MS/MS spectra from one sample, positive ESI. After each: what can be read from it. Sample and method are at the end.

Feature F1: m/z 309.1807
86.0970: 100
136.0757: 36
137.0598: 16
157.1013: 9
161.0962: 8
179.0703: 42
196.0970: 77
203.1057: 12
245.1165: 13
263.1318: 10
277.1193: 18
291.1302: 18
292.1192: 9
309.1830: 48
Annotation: C16H25N2O4+; most likely C16H24N2O4 as [M+H]+. No structure assigned. Likely class: Carboxylic acids and derivatives. Estimated probability 0.98. Observed at 4.2 min.
Annotated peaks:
  m/z 309.1830 C16H25N2O4+ (precursor)
  m/z 196.0970 C10H14NO3+
  m/z 179.0703 C10H11O3+
  m/z 161.0962 C11H13O+
  m/z 157.1013 C12H13+
  m/z 137.0598 C8H9O2+
  m/z 136.0757 C8H10NO+
  m/z 86.0970 C5H12N+
Ranked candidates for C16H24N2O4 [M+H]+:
  COC(=O)C(Cc1ccc(O)cc1)NC(=O)C(N)CC(C)C, p=0.18
  other, p=0.82

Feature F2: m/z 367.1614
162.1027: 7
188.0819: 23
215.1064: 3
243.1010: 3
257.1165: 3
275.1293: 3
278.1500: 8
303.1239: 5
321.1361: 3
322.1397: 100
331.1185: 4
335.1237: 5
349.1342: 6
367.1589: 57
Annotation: Unknown. Observed at 4.3 min.

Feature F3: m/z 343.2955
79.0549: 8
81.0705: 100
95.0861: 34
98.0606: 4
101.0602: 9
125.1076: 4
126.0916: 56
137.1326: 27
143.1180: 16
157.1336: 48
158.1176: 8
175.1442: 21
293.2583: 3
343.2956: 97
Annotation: The ion is C19H39N2O3+. Estimated probability 0.99. Observed at 4.3 min.
Annotated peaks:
  m/z 343.2956 C19H39N2O3+ (precursor)
  m/z 175.1442 C8H19N2O2+
  m/z 158.1176 C8H16NO2+
  m/z 157.1336 C8H17N2O+
  m/z 143.1180 C7H15N2O+
  m/z 137.1326 C10H17+
  m/z 126.0916 C7H12NO+
  m/z 125.1076 C7H13N2+
  m/z 101.0602 C5H9O2+
  m/z 95.0861 C7H11+
  m/z 81.0705 C6H9+
  m/z 79.0549 C6H7+

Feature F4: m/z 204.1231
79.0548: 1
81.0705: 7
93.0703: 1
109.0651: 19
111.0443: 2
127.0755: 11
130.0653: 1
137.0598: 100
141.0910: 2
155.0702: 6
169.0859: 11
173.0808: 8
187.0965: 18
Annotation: The ion is C9H18NO4+. Estimated probability 1.00. Observed at 4.5 min.
Annotated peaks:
  m/z 187.0965 C9H15O4+
  m/z 173.0808 C8H13O4+
  m/z 169.0859 C9H13O3+
  m/z 155.0702 C8H11O3+
  m/z 137.0598 C8H9O2+
  m/z 127.0755 C7H11O2+
  m/z 109.0651 C7H9O+
  m/z 81.0705 C6H9+

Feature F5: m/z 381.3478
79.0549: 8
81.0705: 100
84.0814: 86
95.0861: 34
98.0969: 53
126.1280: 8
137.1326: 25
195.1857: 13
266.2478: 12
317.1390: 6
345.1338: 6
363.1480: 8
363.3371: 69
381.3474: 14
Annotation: Best ion formula, uncertain: C23H45N2O2+. Estimated probability 0.82. Observed at 4.6 min.
Annotated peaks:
  m/z 381.3474 C23H45N2O2+ (precursor)
  m/z 363.3371 C23H43N2O+
  m/z 266.2478 C17H32NO+
  m/z 195.1857 C12H23N2+
  m/z 137.1326 C10H17+
  m/z 126.1280 C8H16N+
  m/z 98.0969 C6H12N+
  m/z 95.0861 C7H11+
  m/z 84.0814 C5H10N+
  m/z 81.0705 C6H9+
  m/z 79.0549 C6H7+

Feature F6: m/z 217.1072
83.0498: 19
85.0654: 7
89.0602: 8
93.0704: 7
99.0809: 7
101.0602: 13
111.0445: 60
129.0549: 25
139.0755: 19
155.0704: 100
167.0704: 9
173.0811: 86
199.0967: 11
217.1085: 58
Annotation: The ion is C10H17O5+. Estimated probability 0.99. Observed at 4.6 min.
Annotated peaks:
  m/z 217.1085 C10H17O5+ (precursor)
  m/z 199.0967 C10H15O4+
  m/z 173.0811 C8H13O4+
  m/z 167.0704 C9H11O3+
  m/z 155.0704 C8H11O3+
  m/z 139.0755 C8H11O2+
  m/z 129.0549 C6H9O3+
  m/z 111.0445 C6H7O2+
  m/z 101.0602 C5H9O2+
  m/z 99.0809 C6H11O+
  m/z 93.0704 C7H9+
  m/z 89.0602 C4H9O2+
  m/z 85.0654 C5H9O+
  m/z 83.0498 C5H7O+

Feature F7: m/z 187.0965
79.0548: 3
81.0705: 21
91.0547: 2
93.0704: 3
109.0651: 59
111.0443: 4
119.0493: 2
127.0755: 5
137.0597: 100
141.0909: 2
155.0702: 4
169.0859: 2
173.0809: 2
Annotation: The ion is C9H15O4+. Estimated probability 1.00. Observed at 4.6 min.
Annotated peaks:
  m/z 155.0702 C8H11O3+
  m/z 137.0597 C8H9O2+
  m/z 127.0755 C7H11O2+
  m/z 111.0443 C6H7O2+
  m/z 109.0651 C7H9O+
  m/z 81.0705 C6H9+

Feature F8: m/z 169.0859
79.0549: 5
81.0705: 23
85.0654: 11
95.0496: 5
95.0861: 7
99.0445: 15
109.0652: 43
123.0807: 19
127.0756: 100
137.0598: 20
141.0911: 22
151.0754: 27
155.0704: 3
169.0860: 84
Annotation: C9H13O3+; most likely C9H12O3 as [M+H]+. No structure assigned. Estimated probability 0.92. Observed at 4.6 min.
Annotated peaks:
  m/z 169.0860 C9H13O3+ (precursor)
  m/z 151.0754 C9H11O2+
  m/z 141.0911 C8H13O2+
  m/z 137.0598 C8H9O2+
  m/z 127.0756 C7H11O2+
  m/z 123.0807 C8H11O+
  m/z 109.0652 C7H9O+
  m/z 99.0445 C5H7O2+
  m/z 95.0861 C7H11+
  m/z 95.0496 C6H7O+
  m/z 85.0654 C5H9O+
  m/z 81.0705 C6H9+
  m/z 79.0549 C6H7+
Ranked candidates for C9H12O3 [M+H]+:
  3-methyl-4,7-dioxooct-2-enal, CC(=O)CCC(=O)C(C)=CC=O, p=0.06
  3-acetyl-4-methylhex-3-ene-2,5-dione, CC(=O)C(C)=C(C(C)=O)C(C)=O, p=0.05
  4-acetylhept-3-ene-2,6-dione, CC(=O)C=C(CC(C)=O)C(C)=O, p=0.04
  CC(=O)C1=C(C)OC2OCCC12, p=0.04
  other, p=0.81

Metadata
Source given for the study: environmental samples
Acquired on: Q Exactive
Preparation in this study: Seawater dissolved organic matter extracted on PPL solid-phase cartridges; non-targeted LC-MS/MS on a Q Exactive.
Extract: PPL solid-phase extraction
Material: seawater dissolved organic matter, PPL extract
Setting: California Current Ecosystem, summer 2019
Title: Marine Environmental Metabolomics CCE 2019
